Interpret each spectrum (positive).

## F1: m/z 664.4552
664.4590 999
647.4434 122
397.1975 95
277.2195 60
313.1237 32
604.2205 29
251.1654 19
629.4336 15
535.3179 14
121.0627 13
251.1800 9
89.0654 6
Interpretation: Not annotated. Observed at 1.1 min.

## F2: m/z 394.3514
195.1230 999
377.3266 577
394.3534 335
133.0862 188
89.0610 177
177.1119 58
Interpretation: Ion C21H48NO5+, likely [M+NH4]+ of C21H44O5; structure open. Class: Organooxygen compounds. Observed at 2.2 min.
Possible structures for C21H44O5 [M+NH4]+ (probability): 0.26 2-[2-[2-(2-tridecoxyethoxy)ethoxy]ethoxy]ethanol, CCCCCCCCCCCCCOCCOCCOCCOCCO; 0.03 2-[2-[2-[2-(11-methyldodecoxy)ethoxy]ethoxy]ethoxy]ethanol, CC(C)CCCCCCCCCCOCCOCCOCCOCCO; 0.71 not listed

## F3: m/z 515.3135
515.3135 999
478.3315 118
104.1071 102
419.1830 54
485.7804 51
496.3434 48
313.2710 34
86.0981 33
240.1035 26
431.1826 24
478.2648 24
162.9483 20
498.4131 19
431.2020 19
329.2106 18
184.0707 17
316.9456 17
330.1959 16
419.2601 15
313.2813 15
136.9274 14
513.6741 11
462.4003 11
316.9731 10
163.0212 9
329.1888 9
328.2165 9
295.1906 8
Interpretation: Not annotated. Observed at 1.7 min.

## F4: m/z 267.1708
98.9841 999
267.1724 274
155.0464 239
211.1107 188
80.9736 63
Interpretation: Fragments: 211.1107 C8H20O4P+, 155.0464 C4H12O4P+, 98.9841 H4O4P+, 80.9736 H2O3P+. C12H27O4P, seen as [M+H]+; assigned to Tributyl phosphate, CCCCOP(=O)(OCCCC)OCCCC. Class: Organic phosphoric acids and derivatives. Observed at 1.2 min.
Possible structures for C12H27O4P [M+H]+ (probability): 0.92 Tributyl phosphate, CCCCOP(=O)(OCCCC)OCCCC; 0.08 not listed

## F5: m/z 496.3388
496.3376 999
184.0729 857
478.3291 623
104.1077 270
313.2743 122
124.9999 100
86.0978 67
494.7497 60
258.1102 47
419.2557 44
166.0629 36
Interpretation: Main product ions: 478.3291 C24H49NO6P+, 184.0729 C5H15NO4P+. Lipid: LPC 16:0 (C24H50NO7P, [M+H]+). Observed at 1.7 min.

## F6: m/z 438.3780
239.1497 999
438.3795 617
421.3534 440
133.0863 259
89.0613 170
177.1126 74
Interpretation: Peaks explained: 421.3534 C23H49O6+, 239.1497 C10H23O6+. Ion C23H52NO6+, likely [M+NH4]+ of C23H48O6; structure open. Class: Organooxygen compounds. Observed at 2.2 min.
Possible structures for C23H48O6 [M+NH4]+ (probability): 0.20 2-[2-[2-[2-(2-tridecoxyethoxy)ethoxy]ethoxy]ethoxy]ethanol, CCCCCCCCCCCCCOCCOCCOCCOCCOCCO; 0.08 CCCCCCCCCCCC(C)OCCOCCOCCOCCOCCO (in silico); 0.03 CC(C)CC(C)CCCC(C)CCOCCOCCOCCOCCOCCO; 0.69 not listed

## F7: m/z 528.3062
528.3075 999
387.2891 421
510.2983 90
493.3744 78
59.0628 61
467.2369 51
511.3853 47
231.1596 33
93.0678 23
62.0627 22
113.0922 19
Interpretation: lysophosphatidylethanolamine; LPE 22:5; C27H46NO7P; [M+H]+. The chain is known only by its carbons and double bonds. Observed at 1.6 min.

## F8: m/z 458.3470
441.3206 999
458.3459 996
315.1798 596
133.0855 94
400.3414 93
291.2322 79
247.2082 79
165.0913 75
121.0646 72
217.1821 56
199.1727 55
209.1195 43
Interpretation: Assigned ions: 441.3206 C25H45O6+, 400.3414 C23H46NO4+, 315.1798 C16H27O6+, 247.2082 C17H27O+. Ion C25H48NO6+, likely [M+NH4]+ of C25H44O6; structure open. Class: Benzene and substituted derivatives. Observed at 1.6 min.
Possible structures for C25H44O6 [M+NH4]+ (probability): 0.50 CCCCCCC(C)(C)c1ccc(OCCOCCOCCOCCOCCO)cc1; 0.06 CCCCCCCCCc1ccc(OCCOCCOCCOCCOCCO)cc1; 0.04 CCC(C)CCC(CC)c1ccc(OCCOCCOCCOCCOCCO)cc1; 0.04 CCCCCC(C)(CC)c1ccc(OCCOCCOCCOCCOCCO)cc1; 0.36 not listed

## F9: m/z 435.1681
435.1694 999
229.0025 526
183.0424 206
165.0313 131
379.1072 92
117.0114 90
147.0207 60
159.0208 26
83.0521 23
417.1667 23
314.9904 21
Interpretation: Fragment formulas: 379.1072 C15H25O7P2+, 229.0025 C5H11O6P2+, 165.0313 C5H10O4P+, 159.0208 C6H8O3P+, 147.0207 C5H8O3P+. Ion C19H33O7P2+, likely [M+H]+ of C19H32O7P2; structure open. Class: Benzene and substituted derivatives. Observed at 2.0 min.
Possible structures for C19H32O7P2 [M+H]+ (probability): 0.20 CC(C)(C)c1ccc(OP2OCC(CO)(COP(O)O)CO2)c(C(C)(C)C)c1 (in silico); 0.80 not listed

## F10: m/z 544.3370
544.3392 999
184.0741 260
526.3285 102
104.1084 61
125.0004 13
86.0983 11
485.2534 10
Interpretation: Fragment formulas: 526.3285 C28H49NO6P+, 184.0741 C5H15NO4P+, 104.1084 C5H14NO+. Fragments are those of a lysophosphatidylcholine. Mass fits LPC 20:4, C28H50NO7P, as [M+H]+. The chain is known only by its carbons and double bonds. Observed at 1.4 min.

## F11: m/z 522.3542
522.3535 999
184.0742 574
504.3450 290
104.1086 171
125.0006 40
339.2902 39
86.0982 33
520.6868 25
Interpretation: LPC 18:1, C26H52NO7P, [M+H]+; lysophosphatidylcholine by its class-specific fragments. Double-bond position and branching are not determined. Observed at 1.9 min.

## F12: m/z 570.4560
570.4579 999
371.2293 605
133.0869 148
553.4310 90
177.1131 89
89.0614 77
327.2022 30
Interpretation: Ion C29H64NO9+, likely [M+NH4]+ of C29H60O9; structure open. Class: Organooxygen compounds. Observed at 2.0 min.
Possible structures for C29H60O9 [M+NH4]+ (probability): 0.23 CCCCCCCCCCCC(C)OCCOCCOCCOCCOCCOCCOCCOCCO; 0.06 CCCCCCCCCCCCCOCCOCCOCCOCCOCCOCCOCCOCCO; 0.03 CCCCCCC(CCCCCC)OCCOCCOCCOCCOCCOCCOCCOCCO (in silico); 0.68 not listed

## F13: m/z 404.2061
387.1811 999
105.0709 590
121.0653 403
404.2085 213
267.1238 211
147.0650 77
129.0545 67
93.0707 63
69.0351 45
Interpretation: Ion C22H30NO6+, likely [M+NH4]+ of C22H26O6; structure open. Observed at 0.5 min.
Possible structures for C22H26O6 [M+NH4]+ (probability): 0.47 Cc1ccc(C2OC3COC(c4ccc(C)cc4)OC3C(C(O)CO)O2)cc1; 0.06 Cc1cccc(C2OC3COC(c4cccc(C)c4)OC3C(C(O)CO)O2)c1; 0.05 Cc1ccccc1C1OC2COC(c3ccccc3C)OC2C(C(O)CO)O1; 0.04 Cc1ccc(C2OCC(C3OC(c4ccc(C)cc4)OC3C(O)CO)O2)cc1; 0.38 not listed

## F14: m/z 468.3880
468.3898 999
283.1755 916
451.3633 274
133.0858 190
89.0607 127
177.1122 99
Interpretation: Main product ions: 451.3633 C24H51O7+, 283.1755 C12H27O7+. Ion C24H54NO7+, likely [M+NH4]+ of C24H50O7; structure open. Class: Organooxygen compounds. Observed at 1.7 min.
Possible structures for C24H50O7 [M+NH4]+ (probability): 0.45 Hexaethylene glycol monododecyl ether, CCCCCCCCCCCCOCCOCCOCCOCCOCCOCCO; 0.04 CCCCCCCCCCC(C)OCCOCCOCCOCCOCCOCCO (in silico); 0.03 CCCCCCCC(CCCC)OCCOCCOCCOCCOCCOCCO; 0.48 not listed

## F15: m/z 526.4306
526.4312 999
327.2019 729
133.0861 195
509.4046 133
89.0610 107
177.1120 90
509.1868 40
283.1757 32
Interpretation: Peaks explained: 509.4046 C27H57O8+, 327.2019 C14H31O8+. Ion C27H60NO8+, likely [M+NH4]+ of C27H56O8; structure open. Class: Organooxygen compounds. Observed at 2.1 min.

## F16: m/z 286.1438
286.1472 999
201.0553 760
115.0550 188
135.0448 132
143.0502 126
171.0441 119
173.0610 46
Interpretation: Main product ions: 201.0553 C12H9O3+, 115.0550 C9H7+. Neutral formula C17H19NO3 ([M+H]+); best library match Piperine, SMILES O=C(C=CC=Cc1ccc2c(c1)OCO2)N1CCCCC1. Class: Alkaloids and derivatives. Observed at 0.6 min.

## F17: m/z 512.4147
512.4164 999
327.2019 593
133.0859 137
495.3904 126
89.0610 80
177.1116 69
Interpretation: Ion C26H58NO8+, likely [M+NH4]+ of C26H54O8; structure open. Class: Organooxygen compounds. Observed at 1.7 min.
Possible structures for C26H54O8 [M+NH4]+ (probability): 0.18 Dodecylheptaglycol, CCCCCCCCCCCCOCCOCCOCCOCCOCCOCCOCCO; 0.07 CCCCCCCCCCC(C)OCCOCCOCCOCCOCCOCCOCCO (in silico); 0.06 CCCCCCCC(CCCC)OCCOCCOCCOCCOCCOCCOCCO; 0.69 not listed

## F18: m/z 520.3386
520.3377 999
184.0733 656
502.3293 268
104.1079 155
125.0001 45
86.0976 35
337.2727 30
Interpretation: LPC 18:2, C26H50NO7P, [M+H]+; lysophosphatidylcholine by its class-specific fragments. Observed at 1.4 min.

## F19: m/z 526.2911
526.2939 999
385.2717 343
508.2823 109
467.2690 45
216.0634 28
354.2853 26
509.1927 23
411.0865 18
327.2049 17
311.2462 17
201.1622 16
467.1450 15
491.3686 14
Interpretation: [M+H]+ of LPE 22:6, C27H44NO7P (rule-based lipid annotation). Double-bond position and branching are not determined. Observed at 1.3 min.

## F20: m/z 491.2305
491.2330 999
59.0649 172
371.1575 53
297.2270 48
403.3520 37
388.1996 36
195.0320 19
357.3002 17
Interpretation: Unassigned. Observed at 1.0 min.

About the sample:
Sample origin: Homo sapiens
Material: serum
Clinical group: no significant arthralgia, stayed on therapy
Time: 3 months
Treatment: aromatase inhibitor therapy
Method: positive mode
Data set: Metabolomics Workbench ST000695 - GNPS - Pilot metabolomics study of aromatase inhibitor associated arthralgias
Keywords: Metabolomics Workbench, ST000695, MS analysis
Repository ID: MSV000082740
